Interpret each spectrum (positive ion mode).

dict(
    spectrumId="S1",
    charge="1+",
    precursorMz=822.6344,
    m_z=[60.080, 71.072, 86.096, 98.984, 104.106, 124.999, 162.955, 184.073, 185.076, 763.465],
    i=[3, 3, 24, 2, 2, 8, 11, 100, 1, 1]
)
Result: Lipid: PC O-40:5 (C48H88NO7P, [M+H]+). Only the total of carbons and double bonds is known. RT 844 s.
Assigned peaks: 86.096 C5H12N+; 124.999 C2H6O4P+; 184.073 C5H15NO4P+

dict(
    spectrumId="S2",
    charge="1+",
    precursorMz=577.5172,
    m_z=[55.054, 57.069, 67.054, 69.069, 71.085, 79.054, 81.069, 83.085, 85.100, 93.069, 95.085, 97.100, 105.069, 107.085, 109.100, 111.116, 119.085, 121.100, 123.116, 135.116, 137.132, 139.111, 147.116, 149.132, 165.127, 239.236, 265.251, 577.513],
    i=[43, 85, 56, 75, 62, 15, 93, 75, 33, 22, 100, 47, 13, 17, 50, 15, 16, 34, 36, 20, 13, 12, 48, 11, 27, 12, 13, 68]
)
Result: Composition C37H69O4+; not identified further. Likely class: Glycerolipids. RT 844 s.
Assigned peaks: 55.054 C4H7+; 57.069 C4H9+; 67.054 C5H7+; 69.069 C5H9+; 71.085 C5H11+; 79.054 C6H7+; 81.069 C6H9+; 83.085 C6H11+; 85.100 C6H13+; 93.069 C7H9+; 95.085 C7H11+; 97.100 C7H13+; 105.069 C8H9+; 107.085 C8H11+; 109.100 C8H13+; 111.116 C8H15+; 119.085 C9H11+; 121.100 C9H13+; 123.116 C9H15+; 135.116 C10H15+; 137.132 C10H17+; 139.111 C9H15O+; 147.116 C11H15+; 149.132 C11H17+; 165.127 C11H17O+; 239.236 C16H31O+; 265.251 C18H33O+; 577.513 C37H69O4+ precursor

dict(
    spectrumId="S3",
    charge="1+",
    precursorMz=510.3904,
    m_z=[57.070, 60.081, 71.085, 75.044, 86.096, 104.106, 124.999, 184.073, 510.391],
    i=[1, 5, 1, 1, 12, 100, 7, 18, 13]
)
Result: C26H56NO6P, seen as [M+H]+: LPC O-18:0. RT 845 s.
Assigned peaks: 57.070 C4H9+; 60.081 C3H10N+; 71.085 C5H11+; 75.044 C3H7O2+; 86.096 C5H12N+; 104.106 C5H14NO+; 124.999 C2H6O4P+; 184.073 C5H15NO4P+; 510.391 C26H57NO6P+ precursor

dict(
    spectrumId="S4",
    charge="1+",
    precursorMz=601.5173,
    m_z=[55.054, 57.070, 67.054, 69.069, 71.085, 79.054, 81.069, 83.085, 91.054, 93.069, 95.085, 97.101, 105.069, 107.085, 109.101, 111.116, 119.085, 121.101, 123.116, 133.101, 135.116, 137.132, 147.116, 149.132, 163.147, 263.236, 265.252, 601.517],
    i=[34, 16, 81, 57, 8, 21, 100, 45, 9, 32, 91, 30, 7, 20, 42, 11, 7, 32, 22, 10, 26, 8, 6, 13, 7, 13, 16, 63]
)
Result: Composition C39H69O4+; not identified further. RT 845 s.
Assigned peaks: 55.054 C4H7+; 57.070 C4H9+; 67.054 C5H7+; 69.069 C5H9+; 71.085 C5H11+; 79.054 C6H7+; 81.069 C6H9+; 83.085 C6H11+; 91.054 C7H7+; 93.069 C7H9+; 95.085 C7H11+; 97.101 C7H13+; 105.069 C8H9+; 107.085 C8H11+; 109.101 C8H13+; 111.116 C8H15+; 119.085 C9H11+; 121.101 C9H13+; 123.116 C9H15+; 133.101 C10H13+; 135.116 C10H15+; 137.132 C10H17+; 147.116 C11H15+; 149.132 C11H17+; 163.147 C12H19+; 601.517 C39H69O4+ precursor

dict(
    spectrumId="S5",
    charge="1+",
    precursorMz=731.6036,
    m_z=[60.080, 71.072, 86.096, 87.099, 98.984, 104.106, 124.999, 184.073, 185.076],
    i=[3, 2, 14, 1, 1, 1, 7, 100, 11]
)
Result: Lipid: SM 36:1;O2 (C41H83N2O6P, [M+H]+). RT 845 s.
Assigned peaks: 86.096 C5H12N+; 124.999 C2H6O4P+; 184.073 C5H15NO4P+

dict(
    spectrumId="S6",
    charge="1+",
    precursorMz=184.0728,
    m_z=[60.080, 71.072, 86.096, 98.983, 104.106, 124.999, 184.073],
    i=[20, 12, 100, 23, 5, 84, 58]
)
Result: Composition C5H15NO4P+; not identified further. Possibly formed in the source. RT 846 s.
Assigned peaks: 60.080 C3H10N+; 86.096 C5H12N+ loss of H3PO4; 98.983 H4O4P+ loss of C5H11N; 104.106 C5H14NO+ loss of HPO3; 124.999 C2H6O4P+ loss of C3H9N; 184.073 C5H15NO4P+ precursor

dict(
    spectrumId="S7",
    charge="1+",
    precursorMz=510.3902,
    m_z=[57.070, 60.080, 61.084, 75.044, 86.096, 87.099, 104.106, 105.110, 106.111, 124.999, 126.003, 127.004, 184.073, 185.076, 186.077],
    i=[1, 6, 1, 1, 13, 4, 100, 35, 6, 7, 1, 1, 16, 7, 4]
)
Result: [M+H]+ of LPC O-18:0, C26H56NO6P; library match, given at the level the spectrum supports. RT 846 s.
Assigned peaks: 57.070 C4H9+; 60.080 C3H10N+; 75.044 C3H7O2+; 86.096 C5H12N+; 104.106 C5H14NO+; 124.999 C2H6O4P+; 184.073 C5H15NO4P+

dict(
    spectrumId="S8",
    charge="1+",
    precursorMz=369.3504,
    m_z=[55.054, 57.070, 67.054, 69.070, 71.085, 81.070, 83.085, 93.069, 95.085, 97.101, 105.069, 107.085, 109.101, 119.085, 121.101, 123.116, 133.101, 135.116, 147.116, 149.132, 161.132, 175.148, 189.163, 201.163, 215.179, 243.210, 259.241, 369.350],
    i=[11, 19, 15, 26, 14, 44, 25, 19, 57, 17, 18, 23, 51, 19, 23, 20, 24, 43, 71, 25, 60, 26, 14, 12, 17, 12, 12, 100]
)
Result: Composition C27H45+; not identified further. RT 846 s.
Ranked candidates: Cholestan-3-One, CC(C)CCCC(C)C1CCC2C3CCC4CC(=O)CCC4(C)C3CCC12C as [M+H-H2O]+ 18%; 5-beta-cholestan-3-beta,6-beta-diol, CC(C)CCCC(C)C1CCC2C3CC(O)C4CC(O)CCC4(C)C3CCC12C as [M+H-2H2O]+ 7%; 5beta-cholestane-3alpha,7alpha-diol, CC(C)CCCC(C)C1CCC2C3C(O)CC4CC(O)CCC4(C)C3CCC12C as [M+H-2H2O]+ 6%; 5alpha-Hydroxycholesterol, CC(C)CCCC(C)C1CCC2C3CCC4(O)CC(O)CCC4(C)C3CCC12C as [M+H-2H2O]+ 6%; CC(C)CCCC(C)C1CCC2C3CCC4CC(O)CC(O)C4(C)C3CCC12C as [M+H-2H2O]+ 5%; something else 58%
Assigned peaks: 55.054 C4H7+; 57.070 C4H9+; 67.054 C5H7+; 69.070 C5H9+; 71.085 C5H11+; 81.070 C6H9+; 83.085 C6H11+; 93.069 C7H9+; 95.085 C7H11+; 97.101 C7H13+; 105.069 C8H9+; 107.085 C8H11+; 109.101 C8H13+; 119.085 C9H11+; 121.101 C9H13+; 123.116 C9H15+; 133.101 C10H13+; 135.116 C10H15+; 147.116 C11H15+; 149.132 C11H17+; 161.132 C12H17+; 175.148 C13H19+; 189.163 C14H21+; 201.163 C15H21+; 215.179 C16H23+; 243.210 C18H27+; 259.241 C19H31+; 369.350 C27H45+ precursor

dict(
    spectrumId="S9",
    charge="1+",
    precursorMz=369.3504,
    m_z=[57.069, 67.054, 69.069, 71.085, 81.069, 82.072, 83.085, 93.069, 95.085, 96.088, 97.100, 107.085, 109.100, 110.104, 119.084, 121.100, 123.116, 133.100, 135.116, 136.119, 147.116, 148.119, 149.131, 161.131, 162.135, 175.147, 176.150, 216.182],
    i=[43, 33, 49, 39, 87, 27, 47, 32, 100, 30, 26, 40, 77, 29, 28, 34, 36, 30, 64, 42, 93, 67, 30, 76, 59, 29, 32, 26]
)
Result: Composition C27H45+; not identified further. RT 847 s.
Assigned peaks: 57.069 C4H9+; 67.054 C5H7+; 69.069 C5H9+; 71.085 C5H11+; 81.069 C6H9+; 83.085 C6H11+; 93.069 C7H9+; 95.085 C7H11+; 97.100 C7H13+; 107.085 C8H11+; 109.100 C8H13+; 119.084 C9H11+; 121.100 C9H13+; 123.116 C9H15+; 133.100 C10H13+; 135.116 C10H15+; 147.116 C11H15+; 149.131 C11H17+; 161.131 C12H17+; 175.147 C13H19+

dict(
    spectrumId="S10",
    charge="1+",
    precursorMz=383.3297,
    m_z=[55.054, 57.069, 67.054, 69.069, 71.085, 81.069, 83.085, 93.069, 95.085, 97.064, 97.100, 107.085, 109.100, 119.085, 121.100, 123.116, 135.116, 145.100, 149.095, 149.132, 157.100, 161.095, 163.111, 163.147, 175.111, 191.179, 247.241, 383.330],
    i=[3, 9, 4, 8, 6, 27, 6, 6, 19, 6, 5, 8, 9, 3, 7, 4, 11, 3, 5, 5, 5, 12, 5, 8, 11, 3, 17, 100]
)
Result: Likely formula C27H42O ([M+H]+, ion C27H43O+). RT 847 s.
Ranked candidates for C27H42O [M+H]+: 3,5-cholestadien-7-one, CC(C)CCCC(C)C1CCC2C3C(=O)C=C4C=CCCC4(C)C3CCC12C 20%; CC(C)CCCC(C)C1CCC2C3=CC=C4CC(=O)CCC4(C)C3CCC21C 18%; something else 62%
Assigned peaks: 55.054 C4H7+; 57.069 C4H9+; 67.054 C5H7+; 69.069 C5H9+; 71.085 C5H11+; 81.069 C6H9+; 83.085 C6H11+; 93.069 C7H9+; 95.085 C7H11+; 97.064 C6H9O+; 97.100 C7H13+; 107.085 C8H11+; 109.100 C8H13+; 119.085 C9H11+; 121.100 C9H13+; 123.116 C9H15+; 135.116 C10H15+; 145.100 C11H13+; 149.095 C10H13O+; 149.132 C11H17+; 157.100 C12H13+; 161.095 C11H13O+; 163.111 C11H15O+; 163.147 C12H19+; 175.111 C12H15O+; 191.179 C14H23+; 247.241 C18H31+; 383.330 C27H43O+ precursor

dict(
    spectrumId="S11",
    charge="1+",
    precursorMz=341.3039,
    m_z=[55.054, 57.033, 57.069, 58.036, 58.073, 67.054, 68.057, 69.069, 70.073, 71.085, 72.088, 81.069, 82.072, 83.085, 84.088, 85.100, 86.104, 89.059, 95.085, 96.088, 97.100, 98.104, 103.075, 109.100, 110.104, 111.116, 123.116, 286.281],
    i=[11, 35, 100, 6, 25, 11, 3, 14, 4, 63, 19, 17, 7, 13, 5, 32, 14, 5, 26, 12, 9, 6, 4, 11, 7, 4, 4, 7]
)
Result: Composition C21H41O3+; not identified further. Likely class: Glycerolipids. Possibly formed in the source. RT 848 s.
Assigned peaks: 55.054 C4H7+; 57.033 C3H5O+; 57.069 C4H9+; 67.054 C5H7+; 69.069 C5H9+; 71.085 C5H11+; 81.069 C6H9+; 83.085 C6H11+; 85.100 C6H13+; 95.085 C7H11+; 97.100 C7H13+; 109.100 C8H13+

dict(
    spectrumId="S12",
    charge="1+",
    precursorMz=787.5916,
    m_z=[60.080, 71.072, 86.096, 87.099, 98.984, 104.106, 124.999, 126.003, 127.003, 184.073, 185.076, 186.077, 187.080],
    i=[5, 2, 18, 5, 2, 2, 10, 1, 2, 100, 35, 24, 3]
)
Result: Unknown. RT 848 s.

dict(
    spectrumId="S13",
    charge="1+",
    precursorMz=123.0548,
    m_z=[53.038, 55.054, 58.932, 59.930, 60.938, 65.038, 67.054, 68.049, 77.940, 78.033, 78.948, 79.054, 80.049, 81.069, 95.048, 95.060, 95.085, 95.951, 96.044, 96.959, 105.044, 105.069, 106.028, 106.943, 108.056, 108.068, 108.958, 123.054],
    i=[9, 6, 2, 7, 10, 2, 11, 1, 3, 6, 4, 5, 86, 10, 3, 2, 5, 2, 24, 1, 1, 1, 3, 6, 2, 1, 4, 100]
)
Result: Tentative: Nicotinamide (C6H6N2O, [M+H]+), c1ccncc1C(N)=O, or a close isomer. The isomer Isonicotinamide (NC(=O)c1ccncc1) fits about as well. RT 849 s.
Assigned peaks: 53.038 C4H5+ loss of C2H2N2O; 68.049 C4H6N+ loss of C2HNO; 78.033 C5H4N+ loss of CH3NO; 80.049 C5H6N+ loss of HNCO; 96.044 C5H6NO+ loss of HCN; 105.044 C6H5N2+ loss of H2O; 106.028 C6H4NO+ loss of NH3; 123.054 C6H7N2O+ precursor

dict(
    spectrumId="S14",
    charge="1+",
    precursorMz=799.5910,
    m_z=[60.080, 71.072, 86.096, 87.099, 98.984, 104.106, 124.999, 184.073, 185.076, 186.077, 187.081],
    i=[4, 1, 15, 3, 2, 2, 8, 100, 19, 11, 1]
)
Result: No confident match or formula. RT 850 s.

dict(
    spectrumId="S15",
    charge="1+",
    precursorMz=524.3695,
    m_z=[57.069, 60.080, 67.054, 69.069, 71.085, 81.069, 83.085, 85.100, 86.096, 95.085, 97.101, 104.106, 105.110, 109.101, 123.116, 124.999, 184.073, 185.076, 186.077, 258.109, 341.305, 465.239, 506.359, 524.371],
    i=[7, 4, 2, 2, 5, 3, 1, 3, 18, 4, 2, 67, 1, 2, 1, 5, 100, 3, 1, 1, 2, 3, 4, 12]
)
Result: LPC 18:0, C26H54NO7P, [M+H]+; lysophosphatidylcholine by its class-specific fragments. RT 850 s.
Assigned peaks: 57.069 C4H9+; 60.080 C3H10N+; 71.085 C5H11+; 86.096 C5H12N+; 95.085 C7H11+; 104.106 C5H14NO+; 124.999 C2H6O4P+; 184.073 C5H15NO4P+; 524.371 C26H55NO7P+ precursor

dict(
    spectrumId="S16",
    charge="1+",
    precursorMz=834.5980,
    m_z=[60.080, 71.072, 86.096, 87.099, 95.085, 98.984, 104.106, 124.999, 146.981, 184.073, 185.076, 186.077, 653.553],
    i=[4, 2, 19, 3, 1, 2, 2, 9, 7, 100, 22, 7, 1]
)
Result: Lipid PC 40:6 (C48H84NO8P, [M+H]+); chains and positions are not fixed. RT 851 s.
Assigned peaks: 60.080 C3H10N+; 86.096 C5H12N+; 124.999 C2H6O4P+; 184.073 C5H15NO4P+

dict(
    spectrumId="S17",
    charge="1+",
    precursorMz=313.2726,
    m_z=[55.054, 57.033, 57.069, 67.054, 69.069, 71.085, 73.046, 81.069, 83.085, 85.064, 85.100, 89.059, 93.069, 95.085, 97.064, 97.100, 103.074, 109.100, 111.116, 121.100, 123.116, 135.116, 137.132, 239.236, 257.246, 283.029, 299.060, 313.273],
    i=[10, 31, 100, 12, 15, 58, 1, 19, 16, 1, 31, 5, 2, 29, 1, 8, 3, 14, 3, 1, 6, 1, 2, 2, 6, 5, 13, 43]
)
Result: Composition C19H37O3+; not identified further. Likely class: Glycerolipids. RT 852 s.
Assigned peaks: 55.054 C4H7+; 57.033 C3H5O+; 57.069 C4H9+; 67.054 C5H7+; 69.069 C5H9+; 71.085 C5H11+; 81.069 C6H9+; 83.085 C6H11+; 85.100 C6H13+; 95.085 C7H11+; 97.100 C7H13+; 109.100 C8H13+; 123.116 C9H15+; 257.246 C16H33O2+ loss of C3H4O; 313.273 C19H37O3+ precursor

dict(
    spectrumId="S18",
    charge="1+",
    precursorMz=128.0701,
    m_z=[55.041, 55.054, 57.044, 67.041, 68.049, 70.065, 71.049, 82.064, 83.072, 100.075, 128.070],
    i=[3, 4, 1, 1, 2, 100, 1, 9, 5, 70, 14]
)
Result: Composition C6H10NO2+; not identified further. RT 853 s.
Ranked candidates for C6H9NO2 [M+H]+: 5,6,7,7a-tetrahydro-3H-pyrrolo[1,2-c][1,3]oxazol-1-one, O=C1OCN2CCCC12 21%; something else 79%
Assigned peaks: 70.065 C4H8N+ loss of C2H2O2; 82.064 C5H8N+ loss of CH2O2; 100.075 C5H10NO+ loss of CO; 128.070 C6H10NO2+ precursor

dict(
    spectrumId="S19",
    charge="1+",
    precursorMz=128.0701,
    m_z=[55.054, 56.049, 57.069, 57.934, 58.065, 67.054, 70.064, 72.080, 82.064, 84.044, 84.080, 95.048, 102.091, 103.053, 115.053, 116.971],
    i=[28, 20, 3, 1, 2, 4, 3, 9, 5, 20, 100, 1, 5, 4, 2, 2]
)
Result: Composition C6H10NO2+; not identified further. RT 853 s.
Assigned peaks: 55.054 C4H7+ loss of C2H3NO2; 56.049 C3H6N+ loss of C3H4O2; 72.080 C4H10N+ loss of C2O2; 82.064 C5H8N+ loss of CH2O2; 84.044 C4H6NO+ loss of C2H4O; 84.080 C5H10N+ loss of CO2

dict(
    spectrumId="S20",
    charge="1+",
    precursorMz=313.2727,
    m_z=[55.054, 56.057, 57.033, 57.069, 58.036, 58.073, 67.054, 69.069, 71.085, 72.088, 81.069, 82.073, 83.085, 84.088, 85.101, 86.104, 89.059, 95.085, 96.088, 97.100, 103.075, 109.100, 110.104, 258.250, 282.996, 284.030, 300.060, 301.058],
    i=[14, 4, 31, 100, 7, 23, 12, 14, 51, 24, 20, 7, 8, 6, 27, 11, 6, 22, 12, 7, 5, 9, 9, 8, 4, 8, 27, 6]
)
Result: Lipid MG 16:0 (C19H38O4, [M+H-H2O]+); chains and positions are not fixed. RT 853 s.
Assigned peaks: 55.054 C4H7+; 57.033 C3H5O+; 57.069 C4H9+; 67.054 C5H7+; 69.069 C5H9+; 71.085 C5H11+; 81.069 C6H9+; 83.085 C6H11+; 85.101 C6H13+; 95.085 C7H11+; 97.100 C7H13+; 103.075 C5H11O2+; 109.100 C8H13+

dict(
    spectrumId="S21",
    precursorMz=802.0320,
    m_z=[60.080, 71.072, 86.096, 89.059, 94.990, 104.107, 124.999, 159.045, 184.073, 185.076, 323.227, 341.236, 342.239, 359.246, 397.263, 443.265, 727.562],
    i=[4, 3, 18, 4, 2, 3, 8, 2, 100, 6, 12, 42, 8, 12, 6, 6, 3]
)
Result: Unknown. RT 854 s.

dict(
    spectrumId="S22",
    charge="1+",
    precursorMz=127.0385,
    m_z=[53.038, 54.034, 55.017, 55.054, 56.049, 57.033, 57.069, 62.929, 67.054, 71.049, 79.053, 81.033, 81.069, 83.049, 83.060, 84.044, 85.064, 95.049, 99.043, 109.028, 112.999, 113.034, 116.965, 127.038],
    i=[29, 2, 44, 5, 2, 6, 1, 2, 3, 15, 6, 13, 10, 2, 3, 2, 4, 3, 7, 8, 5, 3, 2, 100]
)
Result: Level 3: related to the [M+H]+ ion of 4-Hydroxy-2,5-Dimethylfuran-3(2h)-One, CC1=C(O)C(=O)C(C)O1, with -H2 (-2.0157 Da). So [M+H]+ of C6H6O3. Treat the relationship as a lead only. RT 855 s.
Assigned peaks: 53.038 C4H5+ loss of C2H2O3; 55.017 C3H3O+ loss of C3H4O2; 55.054 C4H7+ loss of C2O3; 57.033 C3H5O+ loss of C3H2O2; 71.049 C4H7O+ loss of C2O2; 81.033 C5H5O+ loss of CH2O2; 83.049 C5H7O+ loss of CO2; 99.043 C5H7O2+ loss of CO; 109.028 C6H5O2+ loss of H2O; 127.038 C6H7O3+ precursor

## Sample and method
Organism or sample type: Homo sapiens
Mass spectrometer: Orbitrap Fusion Lumos
Study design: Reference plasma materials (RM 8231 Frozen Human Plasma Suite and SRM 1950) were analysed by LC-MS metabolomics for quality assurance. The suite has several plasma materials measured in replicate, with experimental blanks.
Run details: group: suite 3 material C; method: C18 HSS T3, positive mode; material: plasma (NIST RM 8231 suite); extract: cold ethanol protein precipitation
Title: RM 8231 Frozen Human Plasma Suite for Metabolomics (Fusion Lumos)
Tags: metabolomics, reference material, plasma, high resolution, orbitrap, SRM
